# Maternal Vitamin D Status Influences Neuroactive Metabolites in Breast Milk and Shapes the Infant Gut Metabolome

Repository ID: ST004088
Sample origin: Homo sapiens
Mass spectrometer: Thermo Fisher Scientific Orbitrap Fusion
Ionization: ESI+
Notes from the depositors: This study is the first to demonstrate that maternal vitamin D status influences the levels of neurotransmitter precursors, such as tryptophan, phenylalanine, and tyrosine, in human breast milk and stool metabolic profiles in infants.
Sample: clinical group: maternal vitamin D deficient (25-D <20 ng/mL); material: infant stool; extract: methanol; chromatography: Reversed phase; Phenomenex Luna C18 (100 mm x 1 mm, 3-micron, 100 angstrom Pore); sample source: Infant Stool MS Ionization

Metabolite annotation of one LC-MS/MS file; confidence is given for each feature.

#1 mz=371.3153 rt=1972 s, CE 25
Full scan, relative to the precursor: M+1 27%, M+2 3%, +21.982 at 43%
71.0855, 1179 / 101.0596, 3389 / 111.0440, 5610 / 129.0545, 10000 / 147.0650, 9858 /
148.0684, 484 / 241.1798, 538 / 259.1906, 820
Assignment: Neutral formula C22H42O4 ([M+H]+); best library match Di(2-ethylhexyl) adipate, SMILES CCCCC(CC)COC(=O)CCCCC(=O)OCC(CC)CCCC.
Peaks: 71.0855 = C5H11+ | 101.0596 = C5H9O2+ | 111.0440 = C6H7O2+ | 129.0545 = C6H9O3+ | 147.0650 = C6H11O4+ | 241.1798 = C14H25O3+ | 259.1906 = C14H27O4+

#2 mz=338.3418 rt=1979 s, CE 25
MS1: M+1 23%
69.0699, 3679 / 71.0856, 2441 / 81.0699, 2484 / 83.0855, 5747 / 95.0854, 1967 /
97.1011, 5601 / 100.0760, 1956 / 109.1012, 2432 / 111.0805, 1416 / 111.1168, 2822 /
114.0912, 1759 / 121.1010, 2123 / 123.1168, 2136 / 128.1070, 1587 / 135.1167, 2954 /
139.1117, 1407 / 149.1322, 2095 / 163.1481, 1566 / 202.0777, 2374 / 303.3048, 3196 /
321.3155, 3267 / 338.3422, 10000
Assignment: Lipid FA 22:1 amide (C22H43NO, [M+H]+), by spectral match.
Peaks: 69.0699 = C5H9+ | 71.0856 = C5H11+ | 81.0699 = C6H9+ | 83.0855 = C6H11+ | 95.0854 = C7H11+ | 97.1011 = C7H13+ | 100.0760 = C5H10NO+ | 109.1012 = C8H13+ | 111.0805 = C7H11O+ | 111.1168 = C8H15+ | 114.0912 = C6H12NO+ | 121.1010 = C9H13+ | 123.1168 = C9H15+ | 128.1070 = C7H14NO+ | 135.1167 = C10H15+ | 139.1117 = C9H15O+ | 149.1322 = C11H17+ | 163.1481 = C12H19+ | 303.3048 = C22H39+ (loss of H2O + NH3) | 321.3155 = C22H41O+ (loss of NH3) | 338.3422 = C22H44NO+ precursor

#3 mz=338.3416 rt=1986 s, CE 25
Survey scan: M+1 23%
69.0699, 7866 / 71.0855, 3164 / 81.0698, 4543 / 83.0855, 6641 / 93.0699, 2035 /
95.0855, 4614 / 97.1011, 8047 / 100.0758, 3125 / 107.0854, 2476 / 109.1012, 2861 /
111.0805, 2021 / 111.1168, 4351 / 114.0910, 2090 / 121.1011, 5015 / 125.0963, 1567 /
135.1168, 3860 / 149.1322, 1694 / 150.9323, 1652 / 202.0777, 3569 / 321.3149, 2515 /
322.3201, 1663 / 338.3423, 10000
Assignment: [M+H]+ of C22H43NO. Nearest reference: FA 22:1 amide; the fit is partial.
Peaks: 69.0699 = C5H9+ | 71.0855 = C5H11+ | 81.0698 = C6H9+ | 83.0855 = C6H11+ | 93.0699 = C7H9+ | 95.0855 = C7H11+ | 97.1011 = C7H13+ | 100.0758 = C5H10NO+ | 107.0854 = C8H11+ | 109.1012 = C8H13+ | 111.0805 = C7H11O+ | 111.1168 = C8H15+ | 121.1011 = C9H13+ | 125.0963 = C8H13O+ | 135.1168 = C10H15+ | 149.1322 = C11H17+ | 321.3149 = C22H41O+ (loss of NH3) | 338.3423 = C22H44NO+ precursor

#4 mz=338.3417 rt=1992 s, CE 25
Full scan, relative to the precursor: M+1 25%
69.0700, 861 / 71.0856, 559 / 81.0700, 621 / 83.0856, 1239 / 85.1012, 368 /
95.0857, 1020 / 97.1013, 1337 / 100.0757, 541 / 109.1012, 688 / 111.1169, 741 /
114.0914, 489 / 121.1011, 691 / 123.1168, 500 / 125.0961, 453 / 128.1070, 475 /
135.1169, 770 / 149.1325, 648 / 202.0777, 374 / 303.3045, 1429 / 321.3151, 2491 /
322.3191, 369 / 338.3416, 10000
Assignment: Likely formula C22H43NO ([M+H]+, ion C22H44NO+). Class: Fatty Acyls. Estimated probability 0.97.
Peaks: 69.0700 = C5H9+ | 71.0856 = C5H11+ | 81.0700 = C6H9+ | 83.0856 = C6H11+ | 85.1012 = C6H13+ | 95.0857 = C7H11+ | 97.1013 = C7H13+ | 100.0757 = C5H10NO+ | 109.1012 = C8H13+ | 111.1169 = C8H15+ | 114.0914 = C6H12NO+ | 121.1011 = C9H13+ | 123.1168 = C9H15+ | 125.0961 = C8H13O+ | 128.1070 = C7H14NO+ | 135.1169 = C10H15+ | 149.1325 = C11H17+ | 303.3045 = C22H39+ (loss of H2O + NH3) | 321.3151 = C22H41O+ (loss of NH3) | 338.3416 = C22H44NO+ precursor

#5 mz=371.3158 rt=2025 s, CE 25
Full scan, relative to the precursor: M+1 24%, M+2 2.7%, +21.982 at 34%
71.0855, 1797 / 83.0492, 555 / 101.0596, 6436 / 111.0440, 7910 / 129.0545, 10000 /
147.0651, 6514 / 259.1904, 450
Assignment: Di(2-ethylhexyl) adipate, C22H42O4, [M+H]+, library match (level 2). SMILES CCCCC(CC)COC(=O)CCCCC(=O)OCC(CC)CCCC.
Peaks: 71.0855 = C5H11+ | 83.0492 = C5H7O+ | 101.0596 = C5H9O2+ | 111.0440 = C6H7O2+ | 129.0545 = C6H9O3+ | 147.0651 = C6H11O4+ | 259.1904 = C14H27O4+

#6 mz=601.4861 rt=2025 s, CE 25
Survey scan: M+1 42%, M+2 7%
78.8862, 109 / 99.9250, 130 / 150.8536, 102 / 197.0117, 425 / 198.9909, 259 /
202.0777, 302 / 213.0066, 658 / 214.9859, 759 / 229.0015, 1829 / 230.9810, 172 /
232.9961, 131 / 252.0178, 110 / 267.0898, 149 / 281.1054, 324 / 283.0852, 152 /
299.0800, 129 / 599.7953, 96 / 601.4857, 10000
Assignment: Unassigned.

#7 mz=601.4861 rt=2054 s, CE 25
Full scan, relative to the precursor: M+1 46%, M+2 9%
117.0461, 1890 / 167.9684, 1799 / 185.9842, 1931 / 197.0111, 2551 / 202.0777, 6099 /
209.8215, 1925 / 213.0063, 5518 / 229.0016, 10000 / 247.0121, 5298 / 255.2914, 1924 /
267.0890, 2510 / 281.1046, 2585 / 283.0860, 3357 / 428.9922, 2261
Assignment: No annotation.

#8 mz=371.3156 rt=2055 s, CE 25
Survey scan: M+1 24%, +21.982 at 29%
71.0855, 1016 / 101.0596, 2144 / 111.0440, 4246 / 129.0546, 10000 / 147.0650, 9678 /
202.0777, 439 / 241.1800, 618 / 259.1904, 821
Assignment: [M+H]+ of Di(2-ethylhexyl) adipate (C22H42O4); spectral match. CCCCC(CC)COC(=O)CCCCC(=O)OCC(CC)CCCC.
Peaks: 71.0855 = C5H11+ | 101.0596 = C5H9O2+ | 111.0440 = C6H7O2+ | 129.0546 = C6H9O3+ | 147.0650 = C6H11O4+ | 241.1800 = C14H25O3+ | 259.1904 = C14H27O4+

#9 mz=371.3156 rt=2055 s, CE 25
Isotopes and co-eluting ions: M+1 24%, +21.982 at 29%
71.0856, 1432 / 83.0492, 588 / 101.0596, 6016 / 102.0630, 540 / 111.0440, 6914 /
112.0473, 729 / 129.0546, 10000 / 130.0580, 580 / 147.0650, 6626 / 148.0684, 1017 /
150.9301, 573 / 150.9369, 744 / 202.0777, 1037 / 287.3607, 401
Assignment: Level 3: C22H42O4 | [M+H]+ | Di(2-ethylhexyl) adipate or isomer | CCCCC(CC)COC(=O)CCCCC(=O)OCC(CC)CCCC.
Peaks: 71.0856 = C5H11+ | 83.0492 = C5H7O+ | 101.0596 = C5H9O2+ | 111.0440 = C6H7O2+ | 129.0546 = C6H9O3+ | 147.0650 = C6H11O4+

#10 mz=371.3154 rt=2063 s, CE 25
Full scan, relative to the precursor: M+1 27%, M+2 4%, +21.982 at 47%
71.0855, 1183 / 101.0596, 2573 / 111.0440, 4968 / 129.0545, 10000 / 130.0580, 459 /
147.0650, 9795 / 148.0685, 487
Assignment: Level 2: Di(2-ethylhexyl) adipate | C22H42O4 | [M+H]+ | CCCCC(CC)COC(=O)CCCCC(=O)OCC(CC)CCCC.
Peaks: 71.0855 = C5H11+ | 101.0596 = C5H9O2+ | 111.0440 = C6H7O2+ | 129.0545 = C6H9O3+ | 147.0650 = C6H11O4+

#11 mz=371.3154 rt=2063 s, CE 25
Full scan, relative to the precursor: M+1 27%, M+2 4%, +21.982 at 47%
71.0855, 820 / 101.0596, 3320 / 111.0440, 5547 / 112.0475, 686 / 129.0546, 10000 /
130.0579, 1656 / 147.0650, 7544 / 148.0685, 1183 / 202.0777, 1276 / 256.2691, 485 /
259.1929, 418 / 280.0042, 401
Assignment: Formula C22H42O4, ion [M+H]+. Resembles Di(2-ethylhexyl) adipate (CCCCC(CC)COC(=O)CCCCC(=O)OCC(CC)CCCC) but not peak for peak; possibly an isomer.
Peaks: 71.0855 = C5H11+ | 101.0596 = C5H9O2+ | 111.0440 = C6H7O2+ | 129.0546 = C6H9O3+ | 147.0650 = C6H11O4+

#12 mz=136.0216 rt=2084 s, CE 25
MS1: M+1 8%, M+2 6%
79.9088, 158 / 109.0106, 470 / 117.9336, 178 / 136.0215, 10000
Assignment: Ion formula C7H6NS+; adduct and structure open. Estimated probability 0.92.
Peaks: 109.0106 = C6H5S+ (loss of HCN) | 136.0215 = C7H6NS+ precursor

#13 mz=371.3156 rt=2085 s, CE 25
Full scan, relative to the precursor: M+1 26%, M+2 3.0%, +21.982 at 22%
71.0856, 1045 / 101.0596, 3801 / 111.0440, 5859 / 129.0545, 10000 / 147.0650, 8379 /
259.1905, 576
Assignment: C22H42O4, seen as [M+H]+. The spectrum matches Di(2-ethylhexyl) adipate, C(CCCC(=O)OCC(CC)CCCC)C(=O)OCC(CC)CCCC (MSI level 2). Class: Fatty Acyls.
Peaks: 71.0856 = C5H11+ | 101.0596 = C5H9O2+ | 111.0440 = C6H7O2+ | 129.0545 = C6H9O3+ | 147.0650 = C6H11O4+ | 259.1905 = C14H27O4+

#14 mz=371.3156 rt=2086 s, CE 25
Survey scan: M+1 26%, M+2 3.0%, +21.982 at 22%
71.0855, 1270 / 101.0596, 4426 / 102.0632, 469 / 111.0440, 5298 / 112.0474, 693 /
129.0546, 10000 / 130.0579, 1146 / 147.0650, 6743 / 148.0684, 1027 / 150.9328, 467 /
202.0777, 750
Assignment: Tentative: Di(2-ethylhexyl) adipate (C22H42O4, [M+H]+), CCCCC(CC)COC(=O)CCCCC(=O)OCC(CC)CCCC, or a close isomer. (Lipids and lipid-like molecules / Fatty Acyls).
Peaks: 71.0855 = C5H11+ | 101.0596 = C5H9O2+ | 111.0440 = C6H7O2+ | 129.0546 = C6H9O3+ | 147.0650 = C6H11O4+

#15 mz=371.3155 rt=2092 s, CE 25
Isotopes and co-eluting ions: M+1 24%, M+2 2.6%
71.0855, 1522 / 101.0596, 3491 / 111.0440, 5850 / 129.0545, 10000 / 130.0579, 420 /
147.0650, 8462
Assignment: Level 2: Di(2-ethylhexyl) adipate | C22H42O4 | [M+H]+ | CCCCC(CC)COC(=O)CCCCC(=O)OCC(CC)CCCC.
Peaks: 71.0855 = C5H11+ | 101.0596 = C5H9O2+ | 111.0440 = C6H7O2+ | 129.0545 = C6H9O3+ | 147.0650 = C6H11O4+

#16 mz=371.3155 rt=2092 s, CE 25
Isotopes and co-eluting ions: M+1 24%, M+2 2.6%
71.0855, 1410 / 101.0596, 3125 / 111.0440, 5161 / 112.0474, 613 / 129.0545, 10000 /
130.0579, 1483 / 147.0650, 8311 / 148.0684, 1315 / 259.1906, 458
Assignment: Formula C22H42O4, ion [M+H]+. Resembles Di(2-ethylhexyl) adipate (CCCCC(CC)COC(=O)CCCCC(=O)OCC(CC)CCCC) but not peak for peak; possibly an isomer. Compound class: Lipids and lipid-like molecules > Fatty Acyls.
Peaks: 71.0855 = C5H11+ | 101.0596 = C5H9O2+ | 111.0440 = C6H7O2+ | 129.0545 = C6H9O3+ | 147.0650 = C6H11O4+ | 259.1906 = C14H27O4+

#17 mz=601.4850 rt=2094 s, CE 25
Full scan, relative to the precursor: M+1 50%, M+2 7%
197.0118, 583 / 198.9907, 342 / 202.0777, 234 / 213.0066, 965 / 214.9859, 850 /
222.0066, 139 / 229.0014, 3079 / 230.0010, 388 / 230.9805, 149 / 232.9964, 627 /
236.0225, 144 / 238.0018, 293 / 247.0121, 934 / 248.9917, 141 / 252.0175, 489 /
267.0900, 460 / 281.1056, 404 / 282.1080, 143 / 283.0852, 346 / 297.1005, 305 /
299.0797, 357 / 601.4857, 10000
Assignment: No confident match or formula.

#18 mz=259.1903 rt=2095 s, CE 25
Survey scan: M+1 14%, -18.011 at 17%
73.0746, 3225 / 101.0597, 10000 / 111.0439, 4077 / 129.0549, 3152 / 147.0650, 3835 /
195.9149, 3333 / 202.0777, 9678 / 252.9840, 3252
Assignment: Likely formula C14H26O4 ([M+H]+, ion C14H27O4+). Class: Fatty Acyls. Estimated probability 0.95.
Peaks: 101.0597 = C5H9O2+ | 111.0439 = C6H7O2+ | 129.0549 = C6H9O3+ | 147.0650 = C6H11O4+

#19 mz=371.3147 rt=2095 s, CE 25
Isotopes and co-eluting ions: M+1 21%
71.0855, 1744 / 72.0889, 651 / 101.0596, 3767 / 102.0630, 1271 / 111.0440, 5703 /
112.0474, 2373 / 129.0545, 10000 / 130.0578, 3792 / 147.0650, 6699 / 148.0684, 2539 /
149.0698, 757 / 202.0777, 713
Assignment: Tentative: Di(2-ethylhexyl) adipate (C22H42O4, [M+H]+), CCCCC(CC)COC(=O)CCCCC(=O)OCC(CC)CCCC, or a close isomer.
Peaks: 71.0855 = C5H11+ | 101.0596 = C5H9O2+ | 111.0440 = C6H7O2+ | 129.0545 = C6H9O3+ | 147.0650 = C6H11O4+

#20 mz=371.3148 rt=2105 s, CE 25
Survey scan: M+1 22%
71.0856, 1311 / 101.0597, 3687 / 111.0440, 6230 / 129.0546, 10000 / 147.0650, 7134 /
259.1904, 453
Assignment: Di(2-ethylhexyl) adipate, C22H42O4, [M+H]+, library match (level 2). SMILES CCCCC(CC)COC(=O)CCCCC(=O)OCC(CC)CCCC.
Peaks: 71.0856 = C5H11+ | 101.0597 = C5H9O2+ | 111.0440 = C6H7O2+ | 129.0546 = C6H9O3+ | 147.0650 = C6H11O4+ | 259.1904 = C14H27O4+
